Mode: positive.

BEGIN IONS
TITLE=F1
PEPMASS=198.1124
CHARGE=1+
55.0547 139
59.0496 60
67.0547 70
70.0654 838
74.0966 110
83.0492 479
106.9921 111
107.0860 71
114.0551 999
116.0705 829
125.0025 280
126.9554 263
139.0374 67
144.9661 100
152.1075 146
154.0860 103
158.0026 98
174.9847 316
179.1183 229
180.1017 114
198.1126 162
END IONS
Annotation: Ion C10H16NO3+, likely [M+H]+ of C10H15NO3; structure open. Likely class: Carboxylic acids and derivatives. Estimated probability 0.93. tR 1.2 min.
Annotated peaks: 198.1126: C10H16NO3+ precursor | 180.1017: C10H14NO2+ (H2O lost) | 154.0860: C8H12NO2+ (C2H4O lost) | 152.1075: C9H14NO+ (CH2O2 lost) | 116.0705: C5H10NO2+ (C5H6O lost) | 114.0551: C5H8NO2+ (C5H8O lost) | 107.0860: C8H11+ (C2H5NO3 lost) | 83.0492: C5H7O+ (C5H9NO2 lost) | 74.0966: C4H12N+ (C6H4O3 lost) | 70.0654: C4H8N+ (C6H8O3 lost) | 67.0547: C5H7+ (C5H9NO3 lost) | 59.0496: C3H7O+ (C7H9NO2 lost) | 55.0547: C4H7+ (C6H9NO3 lost)

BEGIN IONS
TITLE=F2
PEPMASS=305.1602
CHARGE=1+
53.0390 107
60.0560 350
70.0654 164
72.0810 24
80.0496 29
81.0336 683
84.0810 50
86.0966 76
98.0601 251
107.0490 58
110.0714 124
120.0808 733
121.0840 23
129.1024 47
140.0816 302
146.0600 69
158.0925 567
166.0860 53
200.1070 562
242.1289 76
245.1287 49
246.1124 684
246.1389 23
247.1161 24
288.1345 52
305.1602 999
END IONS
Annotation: Best formula C15H20N4O3 as [M+H]+; not identified further. tR 2.4 min.
Annotated peaks: 305.1602: C15H21N4O3+ precursor | 288.1345: C15H18N3O3+ (NH3 lost) | 246.1124: C14H16NO3+ (CH5N3 lost) | 245.1287: C14H17N2O2+ (CH4N2O lost) | 242.1289: C14H16N3O+ (CH5NO2 lost) | 200.1070: C13H14NO+ (C2H7N3O2 lost) | 166.0860: C9H12NO2+ (C6H9N3O lost) | 158.0925: C6H12N3O2+ (C9H9NO lost) | 146.0600: C9H8NO+ (C6H13N3O2 lost) | 140.0816: C6H10N3O+ (C9H11NO2 lost) | 129.1024: C6H13N2O+ (C9H8N2O2 lost) | 120.0808: C8H10N+ (C7H11N3O3 lost) | 110.0714: C5H8N3+ (C10H13NO3 lost) | 107.0490: C7H7O+ (C8H14N4O2 lost) | 98.0601: C5H8NO+ | 86.0966: C5H12N+ | 84.0810: C5H10N+ | 81.0336: C5H5O+ | 70.0654: C4H8N+ | 53.0390: C4H5+

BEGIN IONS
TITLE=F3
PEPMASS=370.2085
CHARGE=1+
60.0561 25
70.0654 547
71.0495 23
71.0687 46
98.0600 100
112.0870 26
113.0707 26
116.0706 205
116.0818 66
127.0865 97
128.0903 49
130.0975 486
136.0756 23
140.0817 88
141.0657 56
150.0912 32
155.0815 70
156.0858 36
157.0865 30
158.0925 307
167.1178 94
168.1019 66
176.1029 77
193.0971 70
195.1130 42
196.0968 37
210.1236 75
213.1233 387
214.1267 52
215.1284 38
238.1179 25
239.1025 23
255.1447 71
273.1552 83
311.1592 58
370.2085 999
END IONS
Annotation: Ion formula probably C16H28N5O5+. Estimated probability 0.84. tR 0.6 min.
Annotated peaks: 370.2085: C16H28N5O5+ precursor | 311.1592: C15H23N2O5+ (CH5N3 lost) | 273.1552: C11H21N4O4+ (C5H7NO lost) | 255.1447: C11H19N4O3+ (C5H9NO2 lost) | 239.1025: C11H15N2O4+ (C5H13N3O lost) | 238.1179: C11H16N3O3+ (C5H12N2O2 lost) | 213.1233: C10H17N2O3+ (C6H11N3O2 lost) | 210.1236: C10H16N3O2+ (C6H12N2O3 lost) | 196.0968: C10H14NO3+ (C6H14N4O2 lost) | 195.1130: C10H15N2O2+ (C6H13N3O3 lost) | 193.0971: C10H13N2O2+ (C6H15N3O3 lost) | 176.1029: C6H14N3O3+ (C10H14N2O2 lost) | 168.1019: C9H14NO2+ | 167.1178: C9H15N2O+ | 158.0925: C6H12N3O2+ | 157.0865: C8H13O3+ | 155.0815: C7H11N2O2+ | 150.0912: C9H12NO+ | 141.0657: C6H9N2O2+ | 140.0817: C6H10N3O+ | 136.0756: C8H10NO+ | 130.0975: C5H12N3O+ | 127.0865: C6H11N2O+ | 116.0818: C4H10N3O+ | 116.0706: C5H10NO2+ | 113.0707: C5H9N2O+ | 112.0870: C5H10N3+ | 98.0600: C5H8NO+ | 71.0495: C4H7O+ | 70.0654: C4H8N+

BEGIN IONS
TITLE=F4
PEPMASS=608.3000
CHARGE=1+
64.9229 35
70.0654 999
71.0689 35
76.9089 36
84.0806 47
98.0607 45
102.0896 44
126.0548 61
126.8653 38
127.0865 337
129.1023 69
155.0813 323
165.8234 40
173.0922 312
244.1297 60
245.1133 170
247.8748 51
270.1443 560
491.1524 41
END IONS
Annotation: Ion C27H42N7O9+, likely [M+H]+ of C27H41N7O9; structure open. Estimated probability 0.92. tR 1.1 min.
Annotated peaks: 270.1443: C12H20N3O4+ | 245.1133: C10H17N2O5+ | 173.0922: C7H13N2O3+ | 155.0813: C7H11N2O2+ | 129.1023: C6H13N2O+ | 127.0865: C6H11N2O+ | 126.0548: C6H8NO2+ | 98.0607: C5H8NO+ | 84.0806: C5H10N+ | 70.0654: C4H8N+

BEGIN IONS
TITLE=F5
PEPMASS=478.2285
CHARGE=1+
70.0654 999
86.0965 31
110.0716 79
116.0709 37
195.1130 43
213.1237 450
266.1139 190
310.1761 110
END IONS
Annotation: Ion C22H32N5O7+, likely [M+H]+ of C22H31N5O7; structure open. Estimated probability 0.96. tR 1.6 min.
Ranked candidates for C22H31N5O7 [M+H]+: O=C1CCC(C(=O)NCC(=O)N2CCCC2C(=O)N2CCCC2C(=O)N2CCCC2C(=O)O)N1 (in silico): 0.20 | something else: 0.80
Annotated peaks: 310.1761: C15H24N3O4+ (C7H8N2O3 lost) | 266.1139: C12H16N3O4+ | 213.1237: C10H17N2O3+ | 195.1130: C10H15N2O2+ | 110.0716: C5H8N3+ | 70.0654: C4H8N+

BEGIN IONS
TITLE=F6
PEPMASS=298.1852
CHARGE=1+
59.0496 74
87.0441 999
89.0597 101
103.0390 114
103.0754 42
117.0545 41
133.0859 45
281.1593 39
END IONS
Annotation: Ion C12H28NO7+, likely [M+NH4]+ of C12H24O7; structure open. Estimated probability 0.86. tR 2.4 min.
Ranked candidates for C12H24O7 [M+NH4]+: COCCOCCOCCOCCOCC(=O)OC: 0.12 | COCCOCCOCCOCC(=O)OCCOC (in silico): 0.09 | something else: 0.79
Annotated peaks: 133.0859: C6H13O3+ (C6H15NO4 lost) | 117.0545: C5H9O3+ (C7H19NO4 lost) | 103.0754: C5H11O2+ (C7H17NO5 lost) | 103.0390: C4H7O3+ (C8H21NO4 lost) | 89.0597: C4H9O2+ | 87.0441: C4H7O2+ | 59.0496: C3H7O+

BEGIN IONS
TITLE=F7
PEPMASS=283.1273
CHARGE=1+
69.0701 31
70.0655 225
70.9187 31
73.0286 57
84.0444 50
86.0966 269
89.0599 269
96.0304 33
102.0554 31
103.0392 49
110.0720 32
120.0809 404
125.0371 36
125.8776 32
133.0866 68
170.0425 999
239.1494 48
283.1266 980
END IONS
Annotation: Ion C11H20N2NaO5+, likely [M+Na]+ of C11H20N2O5; structure open. Estimated probability 0.94. tR 1.9 min.
Ranked candidates for C11H20N2O5 [M+Na]+: Isoleucylglutamate, CCC(C)C(N)C(=O)NC(CCC(=O)O)C(=O)O: 0.09 | Leu-Glu, CC(C)CC(N)C(=O)NC(CCC(=O)O)C(=O)O: 0.05 | something else: 0.86
Annotated peaks: 283.1266: C11H20N2NaO5+ precursor | 170.0425: C5H9NNaO4+ (C6H11NO lost) | 133.0866: C6H13O3+ (C5H7N2NaO2 lost) | 120.0809: C8H10N+ (C3H10NNaO5 lost) | 103.0392: C4H7O3+ (C7H13N2NaO2 lost) | 89.0599: C4H9O2+ (C7H11N2NaO3 lost) | 86.0966: C5H12N+ (C6H8NNaO5 lost) | 84.0444: C4H6NO+ (C7H14NNaO4 lost) | 73.0286: C3H5O2+ | 70.0655: C4H8N+

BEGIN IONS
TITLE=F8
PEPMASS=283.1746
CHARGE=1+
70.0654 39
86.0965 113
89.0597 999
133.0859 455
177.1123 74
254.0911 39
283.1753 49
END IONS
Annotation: Neutral formula C12H26O7 ([M+H]+); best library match Hexaethylene glycol, SMILES OCCOCCOCCOCCOCCOCCO. Compound class: Organooxygen compounds. tR 1.4 min.
Annotated peaks: 283.1753: C12H27O7+ precursor | 177.1123: C8H17O4+ (C4H10O3 lost) | 133.0859: C6H13O3+ (C6H14O4 lost) | 89.0597: C4H9O2+ (C8H18O5 lost)

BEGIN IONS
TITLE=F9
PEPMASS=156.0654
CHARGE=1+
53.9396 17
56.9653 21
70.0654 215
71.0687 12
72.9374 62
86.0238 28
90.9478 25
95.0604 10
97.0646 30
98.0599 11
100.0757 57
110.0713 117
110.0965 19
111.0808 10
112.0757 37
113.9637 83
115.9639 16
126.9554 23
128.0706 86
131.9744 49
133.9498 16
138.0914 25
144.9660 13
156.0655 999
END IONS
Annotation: Composition C7H10NO3+; not identified further. Estimated probability 0.93. tR 0.7 min.
Annotated peaks: 156.0655: C7H10NO3+ precursor | 128.0706: C6H10NO2+ (CO lost) | 112.0757: C6H10NO+ (CO2 lost) | 100.0757: C5H10NO+ (C2O2 lost) | 98.0599: C5H8NO+ (C2H2O2 lost) | 97.0646: C6H9O+ (CHNO2 lost) | 86.0238: C3H4NO2+ (C4H6O lost) | 70.0654: C4H8N+ (C3H2O3 lost)

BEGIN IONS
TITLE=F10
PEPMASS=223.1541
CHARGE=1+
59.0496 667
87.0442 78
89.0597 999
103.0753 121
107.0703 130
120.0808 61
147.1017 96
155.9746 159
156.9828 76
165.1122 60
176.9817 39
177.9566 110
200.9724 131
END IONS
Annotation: Ion C10H23O5+, likely [M+H]+ of C10H22O5; structure open. Likely class: Organooxygen compounds. Estimated probability 0.92. tR 1.6 min.
Ranked candidates for C10H22O5 [M+H]+: 2-[2-[2-(2-hydroxyethoxy)ethoxy]propoxy]propan-1-ol, CC(CO)OCC(C)OCCOCCO: 0.23 | CC(O)COC(C)COCCOCCO (in silico): 0.08 | something else: 0.69
Annotated peaks: 165.1122: C7H17O4+ (C3H6O lost) | 147.1017: C7H15O3+ (C3H8O2 lost) | 107.0703: C4H11O3+ (C6H12O2 lost) | 103.0753: C5H11O2+ (C5H12O3 lost) | 89.0597: C4H9O2+ (C6H14O3 lost) | 87.0442: C4H7O2+ (C6H16O3 lost) | 59.0496: C3H7O+ (C7H16O4 lost)

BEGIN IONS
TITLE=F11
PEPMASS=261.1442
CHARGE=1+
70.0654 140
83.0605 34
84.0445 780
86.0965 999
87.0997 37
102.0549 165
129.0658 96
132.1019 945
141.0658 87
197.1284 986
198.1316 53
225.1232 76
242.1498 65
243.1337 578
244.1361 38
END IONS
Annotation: Ion C11H21N2O5+, likely [M+H]+ of C11H20N2O5; structure open. Likely class: Carboxylic acids and derivatives. Estimated probability 0.99. tR 0.6 min.
Ranked candidates for C11H20N2O5 [M+H]+: glutamylisoleucine, CCC(C)C(NC(=O)C(N)CCC(=O)O)C(=O)O: 0.43 | Glu-Leu, CC(C)CC(NC(=O)C(N)CCC(=O)O)C(=O)O: 0.03 | gamma-Glu-Ile, CCC(C)C(NC(=O)CCC(N)C(=O)O)C(=O)O: 0.03 | something else: 0.51
Annotated peaks: 243.1337: C11H19N2O4+ (H2O lost) | 225.1232: C11H17N2O3+ (2 H2O lost) | 197.1284: C10H17N2O2+ (CH2O2 + H2O lost) | 141.0658: C6H9N2O2+ (C5H12O3 lost) | 132.1019: C6H14NO2+ (C5H7NO3 lost) | 129.0658: C5H9N2O2+ (C6H12O3 lost) | 102.0549: C4H8NO2+ (C7H13NO3 lost) | 86.0965: C5H12N+ (C6H9NO5 lost) | 84.0445: C4H6NO+ (C7H15NO4 lost) | 70.0654: C4H8N+ (C7H13NO5 lost)

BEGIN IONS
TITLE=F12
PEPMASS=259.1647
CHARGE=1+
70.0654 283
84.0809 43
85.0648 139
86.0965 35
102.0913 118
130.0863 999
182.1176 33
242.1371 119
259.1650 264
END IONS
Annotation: Composition C12H23N2O4+; not identified further. Estimated probability 0.94. tR 0.5 min.
Annotated peaks: 259.1650: C12H23N2O4+ precursor | 130.0863: C6H12NO2+ (C6H11NO2 lost) | 102.0913: C5H12NO+ (C7H11NO3 lost) | 85.0648: C5H9O+ (C7H14N2O3 lost) | 84.0809: C5H10N+ (C7H13NO4 lost) | 70.0654: C4H8N+ (C8H15NO4 lost)

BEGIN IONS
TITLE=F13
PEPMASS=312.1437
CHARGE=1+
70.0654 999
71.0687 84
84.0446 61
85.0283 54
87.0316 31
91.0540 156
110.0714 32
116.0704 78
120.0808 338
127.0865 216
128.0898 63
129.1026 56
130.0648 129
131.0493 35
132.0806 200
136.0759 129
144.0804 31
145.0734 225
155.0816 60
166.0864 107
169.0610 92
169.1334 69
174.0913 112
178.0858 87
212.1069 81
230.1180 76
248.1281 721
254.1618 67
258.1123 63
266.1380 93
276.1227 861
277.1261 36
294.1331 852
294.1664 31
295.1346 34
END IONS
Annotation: Ion C15H22NO6+, likely [M+H]+ of C15H21NO6; structure open. Estimated probability 0.93. tR 0.7 min.
Annotated peaks: 294.1331: C15H20NO5+ (H2O lost) | 276.1227: C15H18NO4+ (2 H2O lost) | 266.1380: C14H20NO4+ (CH2O2 lost) | 258.1123: C15H16NO3+ (3 H2O lost) | 248.1281: C14H18NO3+ (CH2O2 + H2O lost) | 230.1180: C14H16NO2+ (CH6O4 lost) | 212.1069: C14H14NO+ (CH8O5 lost) | 178.0858: C10H12NO2+ (C5H10O4 lost) | 174.0913: C11H12NO+ (C4H10O5 lost) | 166.0864: C9H12NO2+ (C6H10O4 lost) | 136.0759: C8H10NO+ (C7H12O5 lost) | 132.0806: C9H10N+ (C6H12O6 lost) | 130.0648: C9H8N+ (C6H14O6 lost) | 120.0808: C8H10N+ (C7H12O6 lost) | 116.0704: C5H10NO2+ (C10H12O4 lost) | 91.0540: C7H7+ | 85.0283: C4H5O2+ | 84.0446: C4H6NO+ | 70.0654: C4H8N+

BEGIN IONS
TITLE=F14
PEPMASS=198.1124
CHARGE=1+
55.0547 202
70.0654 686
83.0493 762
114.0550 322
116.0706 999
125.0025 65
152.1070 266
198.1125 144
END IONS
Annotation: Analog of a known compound (CCC=CC(=O)NC(CC(C)C)C(=O)O); mass difference -16.0313, -CH4. Formula C10H15NO3, [M+H]+. The formula is firmer than the structure. tR 2.5 min.
Annotated peaks: 198.1125: C10H16NO3+ precursor | 152.1070: C9H14NO+ (CH2O2 lost) | 116.0706: C5H10NO2+ (C5H6O lost) | 114.0550: C5H8NO2+ (C5H8O lost) | 83.0493: C5H7O+ (C5H9NO2 lost) | 70.0654: C4H8N+ (C6H8O3 lost) | 55.0547: C4H7+ (C6H9NO3 lost)

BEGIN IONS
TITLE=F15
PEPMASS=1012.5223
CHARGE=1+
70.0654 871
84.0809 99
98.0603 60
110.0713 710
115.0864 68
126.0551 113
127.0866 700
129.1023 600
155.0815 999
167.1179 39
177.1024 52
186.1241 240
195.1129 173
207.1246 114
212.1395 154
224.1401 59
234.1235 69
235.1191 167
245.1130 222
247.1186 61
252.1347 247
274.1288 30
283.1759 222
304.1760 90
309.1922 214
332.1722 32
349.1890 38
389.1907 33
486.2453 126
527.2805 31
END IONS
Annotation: Composition C46H70N13O13+; not identified further. Estimated probability 0.93. tR 0.5 min.
Annotated peaks: 252.1347: C12H18N3O3+ | 245.1130: C10H17N2O5+ | 235.1191: C11H15N4O2+ | 234.1235: C12H16N3O2+ | 224.1401: C11H18N3O2+ | 212.1395: C10H18N3O2+ | 207.1246: C10H15N4O+ | 195.1129: C10H15N2O2+ | 186.1241: C8H16N3O2+ | 177.1024: C10H13N2O+ | 155.0815: C7H11N2O2+ | 129.1023: C6H13N2O+ | 127.0866: C6H11N2O+ | 126.0551: C6H8NO2+ | 115.0864: C5H11N2O+ | 110.0713: C5H8N3+ | 98.0603: C5H8NO+ | 84.0809: C5H10N+ | 70.0654: C4H8N+

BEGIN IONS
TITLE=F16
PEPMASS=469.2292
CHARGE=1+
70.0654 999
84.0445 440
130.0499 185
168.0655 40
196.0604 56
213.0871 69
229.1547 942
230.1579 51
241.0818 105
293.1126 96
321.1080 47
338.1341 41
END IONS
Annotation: Ion C21H33N4O8+, likely [M+H]+ of C21H32N4O8; structure open. Estimated probability 0.97. tR 2.6 min.
Annotated peaks: 338.1341: C15H20N3O6+ (C6H13NO2 lost) | 321.1080: C15H17N2O6+ (C6H16N2O2 lost) | 293.1126: C14H17N2O5+ (C7H16N2O3 lost) | 241.0818: C10H13N2O5+ | 229.1547: C11H21N2O3+ | 213.0871: C9H13N2O4+ | 196.0604: C9H10NO4+ | 168.0655: C8H10NO3+ | 130.0499: C5H8NO3+ | 84.0445: C4H6NO+ | 70.0654: C4H8N+

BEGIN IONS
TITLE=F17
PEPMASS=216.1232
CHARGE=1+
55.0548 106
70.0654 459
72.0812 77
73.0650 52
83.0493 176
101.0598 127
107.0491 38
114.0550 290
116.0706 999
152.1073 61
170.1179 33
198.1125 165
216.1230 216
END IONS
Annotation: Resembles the [M+H]+ spectrum of 3-hydroxypentanoyl leucine (CCC(O)CC(=O)NC(CC(C)C)C(=O)O, m/z 232.1543); the precursor differs by -CH4. Ion C10H18NO4+, neutral C10H17NO4. The formula is firmer than the structure. tR 1.0 min.
Annotated peaks: 216.1230: C10H18NO4+ precursor | 198.1125: C10H16NO3+ (H2O lost) | 170.1179: C9H16NO2+ (CH2O2 lost) | 152.1073: C9H14NO+ (CH2O2 + H2O lost) | 116.0706: C5H10NO2+ (C5H8O2 lost) | 114.0550: C5H8NO2+ (C5H10O2 lost) | 101.0598: C5H9O2+ (C5H9NO2 lost) | 83.0493: C5H7O+ (C5H11NO3 lost) | 70.0654: C4H8N+ (C6H10O4 lost) | 55.0548: C4H7+ (C6H11NO4 lost)

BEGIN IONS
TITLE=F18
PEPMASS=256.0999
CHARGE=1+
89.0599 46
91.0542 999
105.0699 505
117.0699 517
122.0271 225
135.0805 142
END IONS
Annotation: Ion C12H18NO3S+, likely [M+H]+ of C12H17NO3S; structure open. Estimated probability 0.93. tR 1.7 min.
Ranked candidates for C12H17NO3S [M+H]+: NC(CSC(CCO)c1ccccc1)C(=O)O (in silico): 0.16 | something else: 0.84
Annotated peaks: 135.0805: C9H11O+ (C3H7NO2S lost) | 122.0271: C3H8NO2S+ (C9H10O lost) | 117.0699: C9H9+ (C3H9NO3S lost) | 105.0699: C8H9+ (C4H9NO3S lost) | 91.0542: C7H7+ (C5H11NO3S lost)

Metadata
Sample origin: Homo sapiens
MS platform: Q Exactive
Material: saliva
Extract: 80% methanol
Time: 19:00 h
Title: SEED - Saliva Dataset
Tags: saliva, human, SEED
MassIVE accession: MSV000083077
